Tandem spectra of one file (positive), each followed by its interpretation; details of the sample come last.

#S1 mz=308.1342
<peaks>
138.0549/100% <C7H8NO2+>
168.0654/26% <C8H10NO3+>
126.0549/22% <C6H8NO2+>
186.0761/22% <C8H12NO4+>
144.0655/22% <C6H10NO3+>
276.1083/10% <C11H18NO7+>
290.1108/8%
98.0602/8% <C5H8NO+>
96.0444/6% <C5H6NO+>
85.0284/6% <C4H5O2+>
84.0444/5% <C4H6NO+>
99.0440/5% <C5H7O2+>
111.0440/4% <C6H7O2+>
146.0600/4%
175.0863/4%
291.0999/3%
86.0965/3%
158.0601/3%
109.0286/3%
</peaks>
Likely formula C12H21NO8 ([M+H]+, ion C12H22NO8+). Likely class: Organooxygen compounds. Observed at 59 s.
Possible structures for C12H21NO8 [M+H]+ (probability): COC1OC(CO)C(O)C(OC(C)C(=O)O)C1NC(C)=O, p=0.47 | not listed, p=0.53

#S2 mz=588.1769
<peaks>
127.0389/100% <C6H7O3+>
187.0600/59% <C8H11O5+>
169.0494/49% <C8H9O4+>
85.0285/44% <C4H5O2+>
205.0705/36% <C8H13O6+>
145.0496/36% <C6H9O4+>
109.0285/31% <C6H5O2+>
97.0285/29% <C5H5O2+>
141.0182/26% <C6H5O4+>
81.0336/19% <C5H5O+>
215.0550/15% <C9H11O6+>
363.0922/14% <C14H19O11+>
285.0601/12% <C12H13O8+>
99.0439/12% <C5H7O2+>
163.0599/11% <C6H11O5+>
159.0290/8% <C6H7O5+>
91.0389/8% <C3H7O3+>
345.0817/8% <C14H17O10+>
155.0338/8% <C7H7O4+>
111.0439/7% <C6H7O2+>
141.0546/7% <C7H9O3+>
243.0495/6% <C10H11O7+>
349.1123/6% <C14H21O10+>
113.0234/4% <C5H5O3+>
327.0703/4%
426.1246/4% <C15H24NO13+>
115.0387/4% <C5H7O3+>
233.0663/4%
331.1010/4%
75.0443/4%
139.0386/4%
103.0384/3%
143.0704/3%
</peaks>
Tentative composition C21H34NO18+. Observed at 63 s.

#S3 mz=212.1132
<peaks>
145.0495/100% <C6H9O4+>
85.0285/68% <C4H5O2+>
127.0389/47% <C6H7O3+>
115.0866/22%
97.0284/22% <C5H5O2+>
163.0600/21% <C6H11O5+>
91.0390/14% <C3H7O3+>
99.0440/11% <C5H7O2+>
115.0391/8% <C5H7O3+>
103.0389/6% <C4H7O3+>
180.0876/5%
152.0817/5%
87.0438/4% <C4H7O2+>
109.0284/4% <C6H5O2+>
140.0338/4%
194.0084/4%
120.0113/4%
194.0955/4%
81.0337/4%
152.0702/3%
194.0805/3%
</peaks>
Likely formula C7H14O6 ([M+NH4]+, ion C7H18NO6+). Likely class: Organooxygen compounds. Observed at 52 s.
Possible structures for C7H14O6 [M+NH4]+ (probability): Methyl beta-galactoside, COC1OC(CO)C(O)C(O)C1O, p=0.50 | 1-(5-hydroxy-4-methoxy-1,3-dioxan-2-yl)ethane-1,2-diol, COC1OC(C(O)CO)OCC1O, p=0.11 | not listed, p=0.39

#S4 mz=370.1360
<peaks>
238.0934/100% <C9H12N5O3+>
220.0829/40% <C9H10N5O2+>
178.0723/9% <C7H8N5O+>
194.0670/6% <C7H8N5O2+>
192.0881/5% <C8H10N5O+>
132.1017/4%
85.0284/3%
86.0966/3%
</peaks>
Likely formula C14H19N5O7 ([M+H]+, ion C14H20N5O7+). Observed at 60 s.

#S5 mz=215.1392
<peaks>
116.0706/100% <C5H10NO2+>
215.1386/97% <C10H19N2O3+ precursor>
127.0390/40% <C6H7O3+>
151.0728/33%
155.0338/26%
99.0441/22% <C5H7O2+>
126.0550/21% <C6H8NO2+>
169.0494/17%
84.0445/11% <C4H6NO+>
123.0074/11%
197.0929/10%
191.9665/8%
169.0963/8% <C8H13N2O2+>
114.0550/8% <C5H8NO2+>
169.1332/6% <C9H17N2O+>
183.0992/6%
137.0235/6%
201.0388/6%
187.1440/6% <C9H19N2O2+>
197.0439/5%
156.0652/5% <C7H10NO3+>
86.0601/5% <C4H8NO+>
98.0598/5% <C5H8NO+>
183.0276/5%
192.9553/4%
200.9715/4%
170.0805/4% <C8H12NO3+>
86.0962/4%
137.0591/4%
141.0541/4%
155.0810/4%
95.0487/4%
109.0280/4%
126.0908/4%
183.0759/4%
197.1290/4%
</peaks>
The ion is C10H19N2O3+. Observed at 67 s.

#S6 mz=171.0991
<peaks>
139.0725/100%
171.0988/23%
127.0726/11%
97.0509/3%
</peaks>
Likely formula C5H10N6O ([M+H]+, ion C5H11N6O+). Likely class: Triazines. Observed at 54 s.
Possible structures for C5H10N6O [M+H]+ (probability): 2-N-(methoxymethyl)-1,3,5-triazine-2,4,6-triamine, COCNc1nc(N)nc(N)n1, p=0.46 | not listed, p=0.54

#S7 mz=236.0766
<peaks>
201.0392/100% <C8H9O6+>
219.0500/53% <C8H11O7+>
95.0127/33% <C5H3O2+>
183.0287/20% <C8H7O5+>
141.0181/19% <C6H5O4+>
139.0389/10% <C7H7O3+>
127.0389/9% <C6H7O3+>
155.0338/9% <C7H7O4+>
236.0743/8% <C8H14NO7+ precursor>
103.0390/6% <C4H7O3+>
131.0338/4% <C5H7O4+>
126.0549/3%
218.0789/3%
146.0603/3%
218.1181/3%
</peaks>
The ion is C8H14NO7+. Observed at 64 s.

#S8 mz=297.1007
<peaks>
122.0712/100% <C6H8N3+>
297.1024/77% <C12H17N4O3S+ precursor>
269.1067/26% <C11H17N4O2S+>
165.1022/19% <C9H13N2O+>
188.1184/8% <C11H14N3+>
205.1446/8% <C11H17N4+>
279.0974/6%
279.1335/5%
152.0704/4% <C8H10NO2+>
84.0809/4%
123.0791/4%
81.0449/4%
233.1413/4%
251.0992/4%
150.0663/3%
148.0425/3%
</peaks>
The ion is C12H17N4O3S+. Likely class: Diazines. Observed at 72 s.

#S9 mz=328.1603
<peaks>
87.0441/100% <C4H7O2+>
97.0284/92% <C5H5O2+>
115.0390/51% <C5H7O3+>
150.0774/34%
99.0441/26% <C5H7O2+>
211.0600/19% <C10H11O5+>
129.0544/19% <C6H9O3+>
85.0286/16% <C4H5O2+>
111.0441/14% <C6H7O2+>
147.0656/13% <C6H11O4+>
185.0922/8%
101.0598/8% <C5H9O2+>
310.1394/7%
146.0813/7%
86.0966/7%
266.1501/7%
213.0872/7%
83.0492/6% <C5H7O+>
112.0474/6%
75.0443/5% <C3H7O2+>
136.0756/5%
165.0549/5% <C9H9O3+>
164.0920/5% <C6H14NO4+>
284.1040/5%
84.0809/5%
310.1025/4%
86.0602/4%
126.0225/4%
116.0708/4%
132.1020/4%
96.0442/3%
114.0549/3%
128.0706/3%
182.0806/3%
178.0726/3%
310.1738/3%
</peaks>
Likely formula C12H22O9 ([M+NH4]+, ion C12H26NO9+). Likely class: Organooxygen compounds. Observed at 59 s.

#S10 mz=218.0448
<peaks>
174.0549/100% <C10H8NO2+>
218.0454/92% <C11H8NO4+ precursor>
85.0285/26%
140.0705/18%
146.0601/15% <C9H8NO+>
126.0550/14%
168.0654/13%
138.0549/13%
130.0651/10% <C9H8N+>
84.0446/10%
173.1286/8%
113.0596/7%
159.0654/6%
122.0600/6%
150.0549/5%
152.0708/4%
158.0812/4%
98.0601/4%
110.0602/4%
154.0497/4%
86.0965/3%
182.0816/3%
96.0445/3%
154.0860/3%
190.0492/3%
</peaks>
Likely formula C11H7NO4 ([M+H]+, ion C11H8NO4+). Observed at 64 s.

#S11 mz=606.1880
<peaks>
127.0389/100% <C6H7O3+>
187.0600/77% <C8H11O5+>
205.0705/71% <C8H13O6+>
85.0284/69% <C4H5O2+>
145.0494/68% <C6H9O4+>
169.0494/55% <C8H9O4+>
97.0283/45% <C5H5O2+>
141.0182/41% <C6H5O4+>
163.0599/32% <C6H11O5+>
109.0285/27% <C6H5O2+>
91.0387/21% <C3H7O3+>
363.0924/19% <C14H19O11+>
215.0547/18% <C9H11O6+>
81.0335/16% <C5H5O+>
345.0822/13%
285.0615/12%
349.1111/12%
159.0288/10% <C6H7O5+>
99.0441/9% <C5H7O2+>
327.0712/7% <C14H15O9+>
243.0497/6% <C10H11O7+>
331.1031/6% <C14H19O9+>
141.0543/6% <C7H9O3+>
115.0391/6% <C5H7O3+>
233.0636/6%
103.0390/5% <C4H7O3+>
373.0779/5%
507.1377/5%
241.0718/4%
303.0707/4% <C12H15O9+>
87.0442/4%
173.0431/4%
321.0818/4%
111.0437/4%
193.0487/4%
113.0234/4%
</peaks>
Likely formula C21H32O19 ([M+NH4]+, ion C21H36NO19+). Observed at 55 s.

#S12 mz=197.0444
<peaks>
169.0495/100% <C8H9O4+>
137.0233/21% <C7H5O3+>
179.1060/14%
123.0076/10%
197.0409/7%
135.1167/7%
179.0821/7%
107.0855/6%
139.0388/5% <C7H7O3+>
161.0962/5%
141.0546/5% <C7H9O3+>
133.1012/5%
155.0337/4%
137.0596/4%
</peaks>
The ion is C9H9O5+. Observed at 62 s.

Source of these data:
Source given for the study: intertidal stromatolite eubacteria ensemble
MS platform: Q Exactive
Sample metadata: material: pool water (dissolved organic matter); setting: stromatolite barrage pool; site: S10; extract: methanol (100%); method: C18 reverse phase, positive ESI, Q Exactive
Title: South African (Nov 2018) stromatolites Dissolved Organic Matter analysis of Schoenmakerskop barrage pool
